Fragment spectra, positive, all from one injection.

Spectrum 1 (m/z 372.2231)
strong (>30%): 87.044 [C4H7O2+] 89.060 [C4H9O2+] 117.055 [C5H9O3+] 133.086 [C6H13O3+]
medium (5-30%): 103.039 [C4H7O3+] 103.075 [C5H11O2+] 131.070 [C6H11O3+] 161.081 [C7H13O4+] 175.096 [C8H15O4+ loss of C7H19NO5] 177.113 [C8H17O4+ loss of C7H17NO5] 219.123 239.150 [C10H23O6+ loss of C5H11NO3] 355.196 [C15H31O9+ loss of NH3]
weak (<5%): 107.071 113.060 147.102 297.192 307.175 [C14H27O7+ loss of CH7NO2]
C15H34NO9+; most likely C15H30O9 as [M+NH4]+. No structure assigned. tR 4.2 min.
Ranked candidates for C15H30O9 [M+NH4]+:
  O=C(O)CCOCCOCCOCCOCCOCCOCCO 0.12
  CC(=O)OCCOCCOCCOCCOCCOCCOCO (in silico) 0.05
  CC(=O)OCOCCOCCOCCOCCOCCOCCO (in silico) 0.04
  not listed 0.79

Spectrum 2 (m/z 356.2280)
strong (>30%): 87.044 [C4H7O2+] 89.060 [C4H9O2+] 131.070 [C6H11O3+] 133.086 [C6H13O3+] 356.228 [precursor]
medium (5-30%): 103.076 [C5H11O2+] 175.097 [C8H15O4+ loss of C7H19NO4] 177.112 [C8H17O4+ loss of C7H17NO4] 333.077 339.203
weak (<5%): 147.102 163.097 [C7H15O4+ loss of C8H19NO4] 209.138 219.123 222.044 251.150 253.165 [C11H25O6+ loss of C4H9NO2] 315.066
C15H34NO8+; most likely C15H30O8 as [M+NH4]+. No structure assigned. tR 4.3 min.
Ranked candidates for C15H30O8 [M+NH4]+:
  COCCOCCOCCOCCOCCOCCC(=O)OC 0.40
  COCCOCCOCCOCCOCCOCCOCC=O 0.04
  not listed 0.56

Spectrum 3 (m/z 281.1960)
strong (>30%): 89.060 [C4H9O2+ loss of C9H20O4] 107.070 [C4H11O3+ loss of C9H18O3] 117.091 [C6H13O2+ loss of C7H16O4]
medium (5-30%): 82.945 84.960 103.075 [C5H11O2+ loss of C8H18O4] 147.102 [C7H15O3+ loss of C6H14O3] 165.112 [C7H17O4+ loss of C6H12O2] 175.113 175.132 [C9H19O3+ loss of C4H10O3] 183.076 203.107 216.952 234.962 235.097 245.117 263.128 281.195 [precursor]
C13H29O6+; most likely C13H28O6 as [M+H]+. No structure assigned. Likely class: Organooxygen compounds. tR 4.3 min.
Ranked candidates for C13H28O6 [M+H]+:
  CC(CO)OCC(C)OCC(C)OCCOCCO (in silico) 0.08
  CC(O)COC(C)COC(C)COCCOCCO (in silico) 0.03
  not listed 0.89

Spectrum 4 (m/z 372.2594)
strong (>30%): 89.060 [C4H9O2+] 133.086 [C6H13O3+] 239.149 [C10H23O6+ loss of C6H15NO2]
medium (5-30%): 87.044 [C4H7O2+] 103.075 [C5H11O2+] 177.112 [C8H17O4+ loss of C8H21NO4] 297.191 [C13H29O7+ loss of C3H9NO] 355.233 [C16H35O8+ loss of NH3]
weak (<5%): 101.060 117.054 [C5H9O3+] 131.070 147.102 151.097 175.097 [C8H15O4+ loss of C8H23NO4] 195.124 [C8H19O5+ loss of C8H19NO3] 221.140 337.128 354.015
C16H38NO8+; most likely C16H34O8 as [M+NH4]+. No structure assigned. tR 4.3 min.
Ranked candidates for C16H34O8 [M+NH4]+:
  CC(CO)OCC(C)OCCOCCOCCOCCOCCO (in silico) 0.10
  CC(O)COC(C)COCCOCCOCCOCCOCCO (in silico) 0.06
  not listed 0.84

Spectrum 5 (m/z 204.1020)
strong (>30%): 130.065 [C9H8N+ loss of C3H6O2] 204.102 [precursor]
medium (5-30%): 75.044 [C3H7O2+ loss of C9H7N] 88.076 [C4H10NO+ loss of C8H4O] 106.086 143.107
weak (<5%): 84.045 86.097 126.055 138.055 144.066 158.060 158.118 173.084 186.149
The ion is C12H14NO2+. tR 4.4 min.

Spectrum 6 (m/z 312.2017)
strong (>30%): 87.044 [C4H7O2+] 101.060 [C5H9O2+]
medium (5-30%): 117.055 [C5H9O3+ loss of C8H21NO4]
weak (<5%): 89.060 [C4H9O2+] 103.039 130.066 131.070 133.086 295.178
C13H30NO7+; most likely C13H26O7 as [M+NH4]+. No structure assigned. tR 4.4 min.

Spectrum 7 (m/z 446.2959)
strong (>30%): 89.060 [C4H9O2+] 103.075 [C5H11O2+] 133.086 [C6H13O3+] 147.102 [C7H15O3+]
medium (5-30%): 87.044 [C4H7O2+] 177.112 [C8H17O4+] 429.271 [C19H41O10+ loss of NH3]
weak (<5%): 81.002 86.097 87.100 117.054 152.997 186.169 210.802 221.139 [C10H21O5+] 234.153 341.218 446.292 [precursor]
C19H44NO10+; most likely C19H40O10 as [M+NH4]+. No structure assigned. tR 4.4 min.
Ranked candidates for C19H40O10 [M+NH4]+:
  nonaethylene glycol monomethyl ether, COCCOCCOCCOCCOCCOCCOCCOCCOCCO 0.50
  not listed 0.50

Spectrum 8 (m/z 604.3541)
strong (>30%): 87.044 [C4H7O2+] 89.060 [C4H9O2+] 99.044 [C5H7O2+] 133.086 [C6H13O3+]
medium (5-30%): 83.049 [C5H7O+] 111.044 [C6H7O2+] 125.060 [C7H9O2+] 129.055 [C6H9O3+] 131.070 [C6H11O3+] 137.060 [C8H9O2+] 155.070 [C8H11O3+] 173.081 [C8H13O4+] 177.112 [C8H17O4+] 199.097 [C10H15O4+] 287.149 [C14H23O6+] 587.323
weak (<5%): 95.049 349.185
C26H54NO14+; most likely C26H50O14 as [M+NH4]+. No structure assigned. tR 4.4 min.

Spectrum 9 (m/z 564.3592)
strong (>30%): 89.060 [C4H9O2+ (piece *CCOCCO)] 133.086 [C6H13O3+ (piece *CCOCCOCCO)]
medium (5-30%): 87.044 [C4H7O2+] 177.112 [C8H17O4+ (piece *CCOCCOCCOCCO)] 547.333 [C24H51O13+ loss of NH3]
weak (<5%): 107.070 117.091 [C6H13O2+] 131.070 [C6H11O3+] 175.097 [C8H15O4+] 221.138 [C10H21O5+ (piece *CCOCCOCCOCCOCCO)] 283.175 327.203
[M+NH4]+, C24H50O13, OCCOCCOCCOCCOCCOCCOCCOCCOCCOCCOCCOCCO, dodecaethylene glycol [level 2]. tR 4.4 min.

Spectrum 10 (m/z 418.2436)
strong (>30%): 111.044 [C6H7O2+] 129.055 [C6H9O3+] 201.112 [C10H17O4+]
medium (5-30%): 87.044 [C4H7O2+] 101.060 [C5H9O2+] 147.065 [C6H11O4+] 183.102 [C10H15O3+] 329.160 [C16H25O7+ loss of C4H11NO] 401.217 [C20H33O8+ loss of NH3]
weak (<5%): 83.049 89.060 [C4H9O2+] 90.977 133.086 212.141 255.160 311.150 347.170 401.265
The ion is C20H36NO8+. tR 4.5 min.

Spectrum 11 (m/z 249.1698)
strong (>30%): 97.065 [C6H9O+ loss of C6H16O4] 115.075 [C6H11O2+ loss of C6H14O3]
medium (5-30%): 75.044 [C3H7O2+ loss of C9H18O3] 117.091 [C6H13O2+ loss of C6H12O3] 185.027
weak (<5%): 79.054 87.044 87.081 129.037 133.086 157.032 157.050 173.118 189.057 203.107 231.138 231.159 232.033
C12H25O5+; most likely C12H24O5 as [M+H]+. No structure assigned. tR 4.5 min.

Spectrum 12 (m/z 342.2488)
strong (>30%): 89.060 [C4H9O2+] 117.091 [C6H13O2+] 133.086 [C6H13O3+] 151.097 [C6H15O4+ loss of C9H21NO3] 209.139 [C9H21O5+ loss of C6H15NO2] 325.222 [C15H33O7+ loss of NH3]
medium (5-30%): 86.097 87.044 [C4H7O2+] 101.060 [C5H9O2+] 103.039 [C4H7O3+] 103.075 [C5H11O2+] 117.055 [C5H9O3+] 131.070 [C6H11O3+] 132.102 147.102 [C7H15O3+ loss of C8H21NO4] 175.133 [C9H19O3+ loss of C6H17NO4] 191.128 267.180 [C12H27O6+ loss of C3H9NO]
C15H36NO7+; most likely C15H32O7 as [M+NH4]+. No structure assigned. tR 4.6 min.
Ranked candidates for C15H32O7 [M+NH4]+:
  OCCCOCCCOCCCOCCOCCOCCO (in silico) 0.06
  CC(O)COC(C)COC(C)COCCOCCOCCO (in silico) 0.04
  CC(CO)OCC(C)OCC(C)OCCOCCOCCO (in silico) 0.04
  not listed 0.86

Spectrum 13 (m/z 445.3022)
strong (>30%): 86.097 [C5H12N+] 185.165 [C10H21N2O+] 213.160 [C11H21N2O2+] 233.150 [C10H21N2O4+]
medium (5-30%): 132.102 [C6H14NO2+] 187.144 [C9H19N2O2+] 201.124 [C9H17N2O3+] 215.139 [C10H19N2O3+] 243.135 [C11H19N2O4+] 314.208 [C15H28N3O4+ loss of C6H13NO2] 427.293 [C21H39N4O5+ loss of H2O]
weak (<5%): 101.071 169.134 173.129 197.129 217.105 296.197 356.219
C21H41N4O6+; most likely C21H40N4O6 as [M+H]+. No structure assigned. tR 4.6 min.

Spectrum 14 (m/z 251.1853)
strong (>30%): 117.091 [C6H13O2+ loss of C6H14O3]
medium (5-30%): 99.080 [C6H11O+ loss of C6H16O4] 175.133 [C9H19O3+ loss of C3H8O2] 251.185 [precursor]
weak (<5%): 81.070 101.096 115.075 135.101 193.144 233.175 234.031
The ion is C12H27O5+. tR 4.6 min.

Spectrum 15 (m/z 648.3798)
strong (>30%): 87.044 [C4H7O2+] 89.060 [C4H9O2+] 99.044 [C5H7O2+] 133.086 [C6H13O3+]
medium (5-30%): 83.050 [C5H7O+] 95.049 [C6H7O+] 111.044 [C6H7O2+] 155.071 [C8H11O3+] 173.081 [C8H13O4+] 177.113 [C8H17O4+] 631.352 [C28H55O15+ loss of NH3]
weak (<5%): 131.070 [C6H11O3+] 161.097 175.097 287.149 [C14H23O6+] 388.104 461.938 644.238
C28H58NO15+; most likely C28H54O15 as [M+NH4]+. No structure assigned. tR 4.6 min.
Ranked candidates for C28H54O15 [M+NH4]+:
  OCCOCCOCCOCCOCCOCCOC1COC2C(OCCOCCOCCOCCOCCO)COC12 (in silico) 0.14
  not listed 0.86

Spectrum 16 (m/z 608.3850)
strong (>30%): 89.060 [C4H9O2+] 133.086 [C6H13O3+]
medium (5-30%): 87.044 [C4H7O2+] 177.112 [C8H17O4+]
weak (<5%): 107.070 117.091 [C6H13O2+] 131.070 175.097 221.138 [C10H21O5+] 283.176 591.359
Level 3: C26H54O14 | [M+NH4]+ | HO-PEG13-OH or isomer | OCCOCCOCCOCCOCCOCCOCCOCCOCCOCCOCCOCCOCCO. tR 4.6 min.

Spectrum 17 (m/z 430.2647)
strong (>30%): 87.044 [C4H7O2+]
medium (5-30%): 89.060 [C4H9O2+] 133.086 [C6H13O3+]
weak (<5%): 103.039 131.070 175.097 177.112 219.123 413.238
C18H40NO10+; most likely C18H36O10 as [M+NH4]+. No structure assigned. tR 4.6 min.
Ranked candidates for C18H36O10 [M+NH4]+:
  CC(=O)OCCOCCOCCOCCOCCOCCOCCOCCO (in silico) 0.19
  OCCOCCOCCOC=COCCOCCOCCOCCOCCO 0.04
  not listed 0.77

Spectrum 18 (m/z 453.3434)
strong (>30%): 435.333 [C24H43N4O3+ loss of H2O] 453.344 [precursor]
medium (5-30%): 100.112 [C6H14N+] 182.154 [C11H20NO+] 209.165 [C12H21N2O+] 210.149 [C12H20NO2+] 226.191 [C12H24N3O+] 336.228 [C18H30N3O3+ loss of C6H15NO]
weak (<5%): 83.086 [C6H11+] 111.044 [C6H7O2+] 127.087 [C6H11N2O+] 128.071 [C6H10NO2+] 139.087 [C7H11N2O+] 227.175 [C12H23N2O2+] 228.160 [C12H22NO3+] 326.280 [C18H36N3O2+ loss of C6H9NO2] 335.244 417.323 [C24H41N4O2+ loss of 2 H2O]
The ion is C24H45N4O4+. Likely class: Lactams. tR 4.6 min.

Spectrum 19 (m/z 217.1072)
strong (>30%): 111.044 [C6H7O2+ loss of C4H10O3] 155.070 [C8H11O3+ loss of C2H6O2] 173.081 [C8H13O4+ loss of C2H4O] 217.107 [precursor]
medium (5-30%): 83.049 [C5H7O+ loss of C5H10O4] 89.060 [C4H9O2+ loss of C6H8O3] 101.060 [C5H9O2+ loss of C5H8O3] 129.055 [C6H9O3+ loss of C4H8O2] 199.096 [C10H15O4+ loss of H2O]
weak (<5%): 80.948 83.086 85.065 87.044 89.023 113.060 127.075 [C7H11O2+ loss of C3H6O3] 137.060 147.064
The ion is C10H17O5+. tR 4.7 min.

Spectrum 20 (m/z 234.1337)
strong (>30%): 155.070 [C8H11O3+ loss of C2H9NO2] 173.081 [C8H13O4+ loss of C2H7NO] 217.107 [C10H17O5+ loss of NH3]
medium (5-30%): 111.044 [C6H7O2+ loss of C4H13NO3] 129.055 [C6H9O3+ loss of C4H11NO2] 199.097 [C10H15O4+ loss of H2O + NH3]
weak (<5%): 83.049 89.060 101.060
The ion is C10H20NO5+. tR 4.7 min.

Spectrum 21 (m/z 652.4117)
strong (>30%): 89.060 [C4H9O2+] 133.086 [C6H13O3+]
medium (5-30%): 87.044 [C4H7O2+] 177.112 [C8H17O4+]
weak (<5%): 103.039 113.060 117.091 [C6H13O2+] 131.071 [C6H11O3+] 175.097 [C8H15O4+] 219.121 221.138 [C10H21O5+] 403.780 635.386 [C28H59O15+ loss of NH3]
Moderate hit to HO-PEG14-OH, OCCOCCOCCOCCOCCOCCOCCOCCOCCOCCOCCOCCOCCOCCO; C28H58O15 as [M+NH4]+. The formula is firmer than the structure. tR 4.8 min.

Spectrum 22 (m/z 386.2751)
strong (>30%): 89.060 [C4H9O2+] 117.091 [C6H13O2+] 133.086 [C6H13O3+] 195.123 [C8H19O5+ loss of C9H21NO3] 369.248 [C17H37O8+ loss of NH3]
medium (5-30%): 87.044 [C4H7O2+] 101.060 [C5H9O2+] 103.075 [C5H11O2+] 131.070 [C6H11O3+] 147.102 [C7H15O3+] 151.096 [C6H15O4+] 175.133 [C9H19O3+] 177.112 [C8H17O4+] 253.165 [C11H25O6+ loss of C6H15NO2] 311.207 [C14H31O7+ loss of C3H9NO]
weak (<5%): 79.106 219.104 333.129
C17H40NO8+; most likely C17H36O8 as [M+NH4]+. No structure assigned. tR 4.8 min.
Ranked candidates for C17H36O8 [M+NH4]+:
  CC(CO)OCC(C)OCC(C)OCCOCCOCCOCCO (in silico) 0.16
  not listed 0.84

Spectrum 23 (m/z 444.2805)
strong (>30%): 87.044 [C4H7O2+] 89.060 [C4H9O2+] 133.086 [C6H13O3+] 444.280 [precursor]
medium (5-30%): 103.075 [C5H11O2+] 131.070 [C6H11O3+] 175.097 [C8H15O4+] 177.113 [C8H17O4+] 219.123 [C10H19O5+]
weak (<5%): 113.060 117.092 123.113 147.102 163.097 249.225 287.183 416.283 427.253 [C19H39O10+ loss of NH3]
C19H42NO10+; most likely C19H38O10 as [M+NH4]+. No structure assigned. tR 4.9 min.
Ranked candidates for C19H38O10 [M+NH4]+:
  COCCOCCOCCOCCOCCOCCOCCOCCC(=O)OC 0.14
  OCCOCCOCCOCCOCCOCCOCCOCCOCC1CO1 0.05
  not listed 0.81

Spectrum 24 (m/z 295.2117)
strong (>30%): 103.075 [C5H11O2+ loss of C9H20O4] 117.091 [C6H13O2+ loss of C8H18O4]
medium (5-30%): 80.948 90.977 95.049 [C6H7O+] 95.086 [C7H11+] 99.081 [C6H11O+ loss of C8H20O5] 101.060 [C5H9O2+ loss of C9H22O4] 158.965 159.118 [C12H15+ loss of C2H16O6] 161.117 [C8H17O3+ loss of C6H14O3] 175.111 175.133 [C9H19O3+ loss of C5H12O3] 179.128 [C8H19O4+ loss of C6H12O2] 203.106 249.148 259.134 295.211 [precursor]
C14H31O6+; most likely C14H30O6 as [M+H]+. No structure assigned. tR 4.9 min.

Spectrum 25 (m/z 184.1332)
strong (>30%): 93.070 [C7H9+ loss of C3H9NO2] 121.101 [C9H13+ loss of CH5NO2] 138.128 [C9H16N+ loss of CH2O2] 139.112 [C9H15O+ loss of CH3NO] 184.133 [precursor]
medium (5-30%): 79.054 [C6H7+ loss of C4H11NO2] 81.070 [C6H9+ loss of C4H9NO2] 95.086 [C7H11+ loss of C3H7NO2] 97.065 [C6H9O+ loss of C4H9NO] 97.101 [C7H13+ loss of C3H5NO2] 100.076 [C5H10NO+ loss of C5H8O] 107.086 [C8H11+ loss of C2H7NO2] 113.107 135.080 [C9H11O+ loss of CH7NO] 149.096 [C10H13O+ loss of H2O + NH3] 152.071 156.138 [C9H18NO+ loss of CO] 166.123 [C10H16NO+ loss of H2O]
The ion is C10H18NO2+. tR 5.0 min.

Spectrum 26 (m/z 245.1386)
strong (>30%): 97.101 [C7H13+ loss of C5H8O5] 125.096 [C8H13O+ loss of C4H8O4] 171.102 [C9H15O3+ loss of C3H6O2] 189.112 [C9H17O4+ loss of C3H4O] 227.128 245.138 [precursor]
medium (5-30%): 79.055 [C6H7+ loss of C6H14O5] 81.070 [C6H9+ loss of C6H12O5] 83.050 83.086 [C6H11+ loss of C6H10O5] 93.070 [C7H9+ loss of C5H12O5] 107.086 [C8H11+ loss of C4H10O5] 109.102 [C8H13+ loss of C4H8O5] 111.081 [C7H11O+ loss of C5H10O4] 135.081 [C9H11O+ loss of C3H10O4] 143.107 153.091 [C9H13O2+ loss of C3H8O3] 221.932
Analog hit: Diethyl 2-methyl-3-oxosuccinate | CCOC(=O)C(=O)C(C)C(=O)OCC | [M+H]+ | delta +42.0470 | +C3H6. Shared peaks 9, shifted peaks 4. So [M+H]+ of C12H20O5. The link is tentative. tR 5.1 min.

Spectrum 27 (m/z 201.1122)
strong (>30%): 119.086 [C9H11+ loss of CH6O4] 137.096 [C9H13O+ loss of CH2O2 + H2O] 201.112 [precursor]
medium (5-30%): 91.054 [C7H7+ loss of C3H10O4] 93.070 [C7H9+ loss of C3H8O4] 95.086 [C7H11+ loss of C3H6O4] 101.023 [C4H5O3+ loss of C6H12O] 101.060 [C5H9O2+ loss of C5H8O2] 109.101 [C8H13+ loss of C2H4O4] 111.044 [C6H7O2+ loss of C4H10O2] 128.144 129.055 [C6H9O3+ loss of C4H8O] 131.974 147.081 [C10H11O+ loss of 3 H2O] 155.107 [C9H15O2+ loss of CH2O2] 165.091 [C10H13O2+ loss of 2 H2O] 183.101 [C10H15O3+ loss of H2O]
weak (<5%): 80.948
The ion is C10H17O4+. tR 5.1 min.

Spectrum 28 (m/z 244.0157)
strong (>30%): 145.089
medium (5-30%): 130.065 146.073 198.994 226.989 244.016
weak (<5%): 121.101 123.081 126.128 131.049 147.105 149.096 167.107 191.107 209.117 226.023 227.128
No confident match or formula. tR 5.2 min.

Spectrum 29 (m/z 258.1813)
strong (>30%): 198.149 [C11H20NO2+ loss of CH4N2O]
medium (5-30%): 135.117 [C10H15+ loss of C2H9N3O3] 152.143 [C10H18N+ loss of C2H6N2O3] 153.127 [C10H17O+ loss of C2H7N3O2] 170.154 [C10H20NO+ loss of C2H4N2O2] 180.138 [C11H18NO+ loss of CH6N2O2] 223.133 241.156 [C12H21N2O3+ loss of NH3] 258.180 [precursor]
weak (<5%): 81.070 93.070 95.086 107.086 145.101 163.112 [C11H15O+ loss of CH9N3O2] 181.122 205.122 216.951
C12H24N3O3+; most likely C12H23N3O3 as [M+H]+. No structure assigned. tR 5.5 min.

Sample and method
Source given for the study: environmental samples
MS platform: Q Exactive
Preparation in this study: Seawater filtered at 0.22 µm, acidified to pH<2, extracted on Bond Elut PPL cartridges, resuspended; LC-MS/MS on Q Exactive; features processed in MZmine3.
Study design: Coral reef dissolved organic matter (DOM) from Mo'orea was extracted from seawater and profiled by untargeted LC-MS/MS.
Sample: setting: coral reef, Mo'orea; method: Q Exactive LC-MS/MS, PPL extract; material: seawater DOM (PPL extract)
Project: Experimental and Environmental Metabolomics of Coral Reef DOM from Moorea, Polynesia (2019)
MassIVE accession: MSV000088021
